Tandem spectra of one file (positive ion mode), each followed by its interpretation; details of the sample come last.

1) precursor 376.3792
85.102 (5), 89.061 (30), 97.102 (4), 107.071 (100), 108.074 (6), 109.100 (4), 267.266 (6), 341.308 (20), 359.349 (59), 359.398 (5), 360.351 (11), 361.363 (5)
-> C22H50NO3+; most likely C22H46O3 as [M+NH4]+. No structure assigned. tR 13.8 min.
Assigned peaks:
85.102: C6H13+
97.102: C7H13+
107.071: C4H11O3+
109.100: C8H13+
359.349: C22H47O3+ (loss of NH3)
Possible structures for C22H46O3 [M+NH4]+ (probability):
2-(2-octadecoxyethoxy)ethanol, CCCCCCCCCCCCCCCCCCOCCOCCO (0.43)
2-[2-(16-methylheptadecoxy)ethoxy]ethanol, CC(C)CCCCCCCCCCCCCCCOCCOCCO (0.03)
none of these (0.54)

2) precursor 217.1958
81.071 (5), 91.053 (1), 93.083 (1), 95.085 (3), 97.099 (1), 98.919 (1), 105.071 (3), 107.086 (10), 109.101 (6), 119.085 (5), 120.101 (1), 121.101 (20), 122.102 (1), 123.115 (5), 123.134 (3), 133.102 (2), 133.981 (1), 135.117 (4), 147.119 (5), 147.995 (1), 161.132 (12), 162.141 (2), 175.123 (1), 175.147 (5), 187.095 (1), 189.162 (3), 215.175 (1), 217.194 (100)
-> Ion formula C16H25+; adduct and structure open. tR 14.1 min.
Assigned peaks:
81.071: C6H9+
91.053: C7H7+
95.085: C7H11+
105.071: C8H9+
107.086: C8H11+
109.101: C8H13+
119.085: C9H11+ (loss of C7H14)
133.102: C10H13+ (loss of C6H12)
161.132: C12H17+ (loss of C4H8)
175.147: C13H19+ (loss of C3H6)
217.194: C16H25+ (precursor)

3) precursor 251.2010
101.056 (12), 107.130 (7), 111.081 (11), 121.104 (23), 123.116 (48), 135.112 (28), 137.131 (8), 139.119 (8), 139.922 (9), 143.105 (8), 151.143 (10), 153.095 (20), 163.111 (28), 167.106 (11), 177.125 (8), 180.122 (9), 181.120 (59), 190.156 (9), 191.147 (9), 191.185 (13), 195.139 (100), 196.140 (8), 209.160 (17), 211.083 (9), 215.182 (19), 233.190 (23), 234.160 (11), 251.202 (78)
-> Ion formula C16H27O2+; adduct and structure open. tR 14.1 min.
Assigned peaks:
111.081: C7H11O+
143.105: C8H15O2+
163.111: C11H15O+ (loss of C5H12O)
167.106: C10H15O2+ (loss of C6H12)
177.125: C12H17O+ (loss of C4H10O)
181.120: C11H17O2+ (loss of C5H10)
195.139: C12H19O2+ (loss of C4H8)
233.190: C16H25O+ (loss of H2O)
251.202: C16H27O2+ (precursor)

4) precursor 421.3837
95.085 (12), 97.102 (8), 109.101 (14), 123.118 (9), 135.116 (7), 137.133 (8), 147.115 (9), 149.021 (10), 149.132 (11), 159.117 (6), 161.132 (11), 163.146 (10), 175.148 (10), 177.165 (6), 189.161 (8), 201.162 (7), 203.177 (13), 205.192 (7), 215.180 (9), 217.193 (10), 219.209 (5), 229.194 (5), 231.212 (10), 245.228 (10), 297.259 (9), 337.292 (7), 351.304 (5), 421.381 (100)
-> Ion formula C31H49+; adduct and structure open. tR 14.4 min.
Assigned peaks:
95.085: C7H11+
97.102: C7H13+
109.101: C8H13+
147.115: C11H15+
159.117: C12H15+
161.132: C12H17+
175.148: C13H19+
201.162: C15H21+
215.180: C16H23+
217.193: C16H25+
219.209: C16H27+
229.194: C17H25+
231.212: C17H27+
245.228: C18H29+
297.259: C22H33+
337.292: C25H37+ (loss of C6H12)
351.304: C26H39+ (loss of C5H10)
421.381: C31H49+ (precursor)

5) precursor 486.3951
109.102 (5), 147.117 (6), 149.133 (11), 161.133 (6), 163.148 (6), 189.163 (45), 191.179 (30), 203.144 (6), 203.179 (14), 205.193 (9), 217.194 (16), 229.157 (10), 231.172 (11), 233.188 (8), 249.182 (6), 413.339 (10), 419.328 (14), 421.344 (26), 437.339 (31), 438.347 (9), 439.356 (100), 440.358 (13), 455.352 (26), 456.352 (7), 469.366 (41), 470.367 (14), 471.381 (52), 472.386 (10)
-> Formula only (level 4): ion C31H52NO3+; adduct uncertain. tR 14.6 min.
Assigned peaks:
109.102: C8H13+
147.117: C11H15+
161.133: C12H17+
203.144: C14H19O+
205.193: C15H25+
217.194: C16H25+
229.157: C16H21O+
231.172: C16H23O+
233.188: C16H25O+
249.182: C16H25O2+
413.339: C28H45O2+ (loss of C3H7NO)
419.328: C30H43O+ (loss of CH9NO2)
421.344: C30H45O+ (loss of CH7NO2)
437.339: C30H45O2+ (loss of CH7NO)
439.356: C30H47O2+ (loss of CH5NO)
455.352: C30H47O3+ (loss of CH5N)
456.352: C29H46NO3+ (loss of C2H6)
469.366: C31H49O3+ (loss of NH3)

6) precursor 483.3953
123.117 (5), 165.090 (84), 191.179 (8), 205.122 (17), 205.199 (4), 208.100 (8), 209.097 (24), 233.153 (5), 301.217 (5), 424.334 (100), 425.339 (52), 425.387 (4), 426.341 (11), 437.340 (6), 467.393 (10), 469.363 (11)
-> Ion formula C31H51N2O2+; adduct and structure open. This ion alone may not settle the call. tR 14.7 min.
Assigned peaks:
165.090: C10H13O2+
205.122: C13H17O2+
209.097: C15H13O+
233.153: C15H21O2+
301.217: C20H29O2+
425.339: C29H45O2+ (loss of C2H6N2)
425.387: C29H49N2+ (loss of C2H2O2)
437.340: C30H45O2+ (loss of CH6N2)

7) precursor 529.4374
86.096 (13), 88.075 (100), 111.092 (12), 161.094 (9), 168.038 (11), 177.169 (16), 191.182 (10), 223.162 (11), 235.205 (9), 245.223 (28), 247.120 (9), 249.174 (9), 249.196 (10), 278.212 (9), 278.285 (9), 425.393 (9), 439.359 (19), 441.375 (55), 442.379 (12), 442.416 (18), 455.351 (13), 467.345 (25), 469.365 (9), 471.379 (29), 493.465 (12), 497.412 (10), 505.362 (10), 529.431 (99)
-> Ion formula C33H57N2O3+; adduct and structure open. This ion alone may not settle the call. tR 15.0 min.
Assigned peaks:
86.096: C5H12N+
88.075: C4H10NO+
111.092: C6H11N2+
161.094: C11H13O+
235.205: C16H27O+
249.196: C15H25N2O+
278.212: C17H28NO2+
278.285: C19H36N+
425.393: C29H49N2+
439.359: C30H47O2+ (loss of C3H10N2O)
441.375: C30H49O2+ (loss of C3H8N2O)
455.351: C30H47O3+ (loss of C3H10N2)
469.365: C31H49O3+ (loss of C2H8N2)
471.379: C31H51O3+ (loss of C2H6N2)
497.412: C32H53N2O2+ (loss of CH4O)
529.431: C33H57N2O3+ (precursor)

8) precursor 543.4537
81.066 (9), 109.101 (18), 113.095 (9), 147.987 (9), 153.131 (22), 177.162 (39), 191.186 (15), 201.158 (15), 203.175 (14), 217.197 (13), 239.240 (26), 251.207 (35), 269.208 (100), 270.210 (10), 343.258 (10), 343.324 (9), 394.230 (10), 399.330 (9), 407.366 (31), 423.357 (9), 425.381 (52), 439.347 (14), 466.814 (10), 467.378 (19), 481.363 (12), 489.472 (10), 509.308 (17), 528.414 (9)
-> Ion formula C34H59N2O3+; adduct and structure open. This ion alone may not settle the call. tR 15.4 min.
Assigned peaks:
109.101: C8H13+
113.095: C7H13O+
201.158: C10H21N2O2+
217.197: C16H25+
269.208: C16H29O3+
425.381: C30H49O+

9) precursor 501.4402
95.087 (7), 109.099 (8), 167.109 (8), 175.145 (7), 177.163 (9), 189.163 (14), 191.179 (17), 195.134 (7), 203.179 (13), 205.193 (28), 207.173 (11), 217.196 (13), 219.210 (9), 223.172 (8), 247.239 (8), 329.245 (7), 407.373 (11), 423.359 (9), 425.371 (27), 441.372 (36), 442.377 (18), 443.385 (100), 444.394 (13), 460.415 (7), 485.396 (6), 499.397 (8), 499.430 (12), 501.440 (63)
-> Ion formula C32H57N2O2+; adduct and structure open. This ion alone may not settle the call. tR 15.5 min.
Assigned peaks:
95.087: C7H11+
109.099: C8H13+
175.145: C8H19N2O2+
207.173: C14H23O+
217.196: C16H25+
219.210: C16H27+
329.245: C22H33O2+
423.359: C30H47O+ (loss of C2H10N2O)
441.372: C30H49O2+ (loss of C2H8N2)
443.385: C30H51O2+ (loss of C2H6N2)
460.415: C30H54NO2+ (loss of C2H3N)
501.440: C32H57N2O2+ (precursor)

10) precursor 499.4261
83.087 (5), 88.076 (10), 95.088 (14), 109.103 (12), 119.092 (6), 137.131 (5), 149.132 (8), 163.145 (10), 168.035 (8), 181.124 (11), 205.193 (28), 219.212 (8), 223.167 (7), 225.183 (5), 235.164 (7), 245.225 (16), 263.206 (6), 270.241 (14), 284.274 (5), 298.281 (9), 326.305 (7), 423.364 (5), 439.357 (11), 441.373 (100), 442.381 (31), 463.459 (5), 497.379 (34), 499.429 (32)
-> Ion formula C32H55N2O2+; adduct and structure open. This ion alone may not settle the call. tR 15.7 min.
Assigned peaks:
83.087: C6H11+
88.076: C4H10NO+
109.103: C8H13+
219.212: C16H27+
223.167: C14H23O2+
225.183: C14H25O2+
245.225: C18H29+
270.241: C16H32NO2+
326.305: C20H40NO2+
423.364: C30H47O+ (loss of C2H8N2O)
439.357: C30H47O2+ (loss of C2H8N2)
441.373: C30H49O2+ (loss of C2H6N2)
499.429: C32H55N2O2+ (precursor)

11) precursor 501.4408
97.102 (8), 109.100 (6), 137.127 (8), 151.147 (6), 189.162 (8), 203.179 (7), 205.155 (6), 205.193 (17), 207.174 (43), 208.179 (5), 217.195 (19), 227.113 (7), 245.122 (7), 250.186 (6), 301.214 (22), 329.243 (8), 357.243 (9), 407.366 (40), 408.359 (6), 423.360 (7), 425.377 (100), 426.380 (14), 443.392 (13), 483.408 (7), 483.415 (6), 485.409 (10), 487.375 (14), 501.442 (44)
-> Ion formula C32H57N2O2+; adduct and structure open. This ion alone may not settle the call. tR 16.0 min.
Assigned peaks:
97.102: C7H13+
109.100: C8H13+
151.147: C11H19+
207.174: C14H23O+
217.195: C16H25+
301.214: C20H29O2+
329.243: C22H33O2+
408.359: C29H46N+ (loss of C3H11NO2)
423.360: C30H47O+ (loss of C2H10N2O)
425.377: C30H49O+ (loss of C2H8N2O)
443.392: C30H51O2+ (loss of C2H6N2)
485.409: C31H53N2O2+ (loss of CH4)
501.442: C32H57N2O2+ (precursor)

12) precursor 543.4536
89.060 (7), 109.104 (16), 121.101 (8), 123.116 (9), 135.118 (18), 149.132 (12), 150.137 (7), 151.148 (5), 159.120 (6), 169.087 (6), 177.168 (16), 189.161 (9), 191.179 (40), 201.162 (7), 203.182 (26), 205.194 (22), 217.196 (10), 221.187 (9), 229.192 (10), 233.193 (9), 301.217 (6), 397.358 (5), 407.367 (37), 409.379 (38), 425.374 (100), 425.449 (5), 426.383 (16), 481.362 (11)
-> Ion formula C34H59N2O3+; adduct and structure open. This ion alone may not settle the call. tR 16.1 min.
Assigned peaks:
151.148: C11H19+
169.087: C9H13O3+
201.162: C15H21+
205.194: C15H25+
217.196: C16H25+
221.187: C10H25N2O3+
301.217: C20H29O2+
397.358: C27H45N2+

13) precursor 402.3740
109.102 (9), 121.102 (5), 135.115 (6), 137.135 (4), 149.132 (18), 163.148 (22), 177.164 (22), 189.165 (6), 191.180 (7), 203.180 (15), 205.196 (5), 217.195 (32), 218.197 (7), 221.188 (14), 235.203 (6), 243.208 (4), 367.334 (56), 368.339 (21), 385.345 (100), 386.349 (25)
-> Ion formula C27H48NO+; adduct and structure open. Class: Steroids and steroid derivatives. tR 16.1 min.
Assigned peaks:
109.102: C8H13+
205.196: C15H25+
217.195: C16H25+
221.188: C15H25O+
235.203: C16H27O+
243.208: C18H27+
367.334: C27H43+ (loss of H2O + NH3)
385.345: C27H45O+ (loss of NH3)

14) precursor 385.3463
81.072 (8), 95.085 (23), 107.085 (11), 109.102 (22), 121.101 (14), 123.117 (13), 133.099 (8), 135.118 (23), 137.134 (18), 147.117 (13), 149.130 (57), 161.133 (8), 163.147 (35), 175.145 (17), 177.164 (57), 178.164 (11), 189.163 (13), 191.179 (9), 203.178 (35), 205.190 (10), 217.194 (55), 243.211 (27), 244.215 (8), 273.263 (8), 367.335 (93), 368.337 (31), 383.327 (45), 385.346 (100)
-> Ion formula C27H45O+; adduct and structure open. Co-elutes with scan 13, which gives this ion as a fragment: possibly formed in the source. tR 16.1 min.
Assigned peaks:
95.085: C7H11+
107.085: C8H11+
109.102: C8H13+
133.099: C10H13+
147.117: C11H15+
161.133: C12H17+
217.194: C16H25+
243.211: C18H27+
367.335: C27H43+ (loss of H2O)
385.346: C27H45O+ (precursor)

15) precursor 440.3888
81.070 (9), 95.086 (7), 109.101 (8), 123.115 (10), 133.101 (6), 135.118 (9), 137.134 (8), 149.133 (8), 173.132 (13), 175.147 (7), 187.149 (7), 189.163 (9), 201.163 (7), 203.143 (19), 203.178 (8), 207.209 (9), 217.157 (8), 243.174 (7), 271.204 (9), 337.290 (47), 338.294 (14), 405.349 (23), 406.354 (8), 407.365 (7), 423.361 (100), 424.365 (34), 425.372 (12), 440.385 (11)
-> C30H50NO+; most likely C30H46O as [M+NH4]+. No structure assigned. tR 16.2 min.
Assigned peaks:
81.070: C6H9+
95.086: C7H11+
109.101: C8H13+
133.101: C10H13+
173.132: C13H17+
175.147: C13H19+
187.149: C14H19+
201.163: C15H21+
203.143: C14H19O+
207.209: C15H27+
217.157: C15H21O+
243.174: C17H23O+
271.204: C19H27O+
337.290: C25H37+
405.349: C30H45+ (loss of H2O + NH3)
423.361: C30H47O+ (loss of NH3)
440.385: C30H50NO+ (precursor)

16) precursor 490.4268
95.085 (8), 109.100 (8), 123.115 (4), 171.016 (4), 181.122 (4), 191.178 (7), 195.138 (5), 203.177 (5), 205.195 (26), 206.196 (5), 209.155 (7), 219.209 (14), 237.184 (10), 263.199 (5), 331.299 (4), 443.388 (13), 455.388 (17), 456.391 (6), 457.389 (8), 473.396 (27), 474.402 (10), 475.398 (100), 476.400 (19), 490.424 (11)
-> Ion formula C31H56NO3+; adduct and structure open. tR 16.4 min.
Assigned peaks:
95.085: C7H11+
109.100: C8H13+
181.122: C11H17O2+
195.138: C12H19O2+
205.195: C15H25+
209.155: C13H21O2+
219.209: C16H27+
237.184: C15H25O2+
263.199: C17H27O2+
331.299: C23H39O+
443.388: C30H51O2+ (loss of CH5NO)
455.388: C31H51O2+ (loss of H2O + NH3)
473.396: C31H53O3+ (loss of NH3)
490.424: C31H56NO3+ (precursor)

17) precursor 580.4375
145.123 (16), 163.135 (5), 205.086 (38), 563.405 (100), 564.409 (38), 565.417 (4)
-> Ion formula C37H58NO4+; adduct and structure open. Class: Prenol lipids. tR 16.6 min.
Assigned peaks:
145.123: C8H17O2+
205.086: C12H13O3+
563.405: C37H55O4+ (loss of NH3)

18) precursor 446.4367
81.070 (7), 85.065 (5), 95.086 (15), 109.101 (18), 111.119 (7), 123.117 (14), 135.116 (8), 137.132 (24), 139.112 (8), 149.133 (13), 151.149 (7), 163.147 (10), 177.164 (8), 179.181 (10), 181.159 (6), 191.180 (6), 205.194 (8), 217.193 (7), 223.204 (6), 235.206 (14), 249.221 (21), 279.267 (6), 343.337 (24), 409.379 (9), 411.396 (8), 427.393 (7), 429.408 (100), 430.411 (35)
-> C30H56NO+; most likely C30H52O as [M+NH4]+. No structure assigned. tR 16.8 min.
Assigned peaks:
81.070: C6H9+
85.065: C5H9O+
95.086: C7H11+
109.101: C8H13+
139.112: C9H15O+
151.149: C11H19+
179.181: C13H23+
181.159: C12H21O+
205.194: C15H25+
217.193: C16H25+
223.204: C15H27O+
235.206: C16H27O+
249.221: C17H29O+
279.267: C19H35O+
343.337: C25H43+
411.396: C30H51+ (loss of H2O + NH3)
429.408: C30H53O+ (loss of NH3)

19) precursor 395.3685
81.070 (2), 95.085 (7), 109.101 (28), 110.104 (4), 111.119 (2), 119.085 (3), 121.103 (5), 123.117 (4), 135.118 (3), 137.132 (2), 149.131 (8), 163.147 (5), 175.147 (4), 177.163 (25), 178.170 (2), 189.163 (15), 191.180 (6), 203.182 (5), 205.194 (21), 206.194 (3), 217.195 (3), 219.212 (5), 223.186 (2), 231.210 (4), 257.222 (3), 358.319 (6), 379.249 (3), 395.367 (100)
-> Ion formula C29H47+; adduct and structure open. tR 17.1 min.
Assigned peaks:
81.070: C6H9+
95.085: C7H11+
109.101: C8H13+
119.085: C9H11+
175.147: C13H19+
205.194: C15H25+
217.195: C16H25+
219.212: C16H27+
231.210: C17H27+
395.367: C29H47+ (precursor)

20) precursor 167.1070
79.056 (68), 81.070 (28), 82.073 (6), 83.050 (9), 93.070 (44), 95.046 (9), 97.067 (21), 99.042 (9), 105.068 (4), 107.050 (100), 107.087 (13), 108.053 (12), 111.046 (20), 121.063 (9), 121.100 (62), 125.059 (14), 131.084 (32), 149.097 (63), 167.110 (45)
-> Ion formula C10H15O2+; adduct and structure open. tR 17.4 min.
Assigned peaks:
79.056: C6H7+ (loss of C4H8O2)
81.070: C6H9+ (loss of C4H6O2)
83.050: C5H7O+ (loss of C5H8O)
93.070: C7H9+ (loss of C3H6O2)
99.042: C5H7O2+ (loss of C5H8)
105.068: C8H9+ (loss of C2H6O2)
107.050: C7H7O+ (loss of C3H8O)
107.087: C8H11+ (loss of C2H4O2)
121.063: C8H9O+ (loss of C2H6O)
125.059: C7H9O2+ (loss of C3H6)
131.084: C10H11+ (loss of 2 H2O)
149.097: C10H13O+ (loss of H2O)

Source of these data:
Source: Euphorbia platyclada
MS platform: Maxis II q-TOF
Preparation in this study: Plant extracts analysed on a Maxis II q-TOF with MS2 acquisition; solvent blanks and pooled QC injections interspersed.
Material: stem
Study: Various plant parts
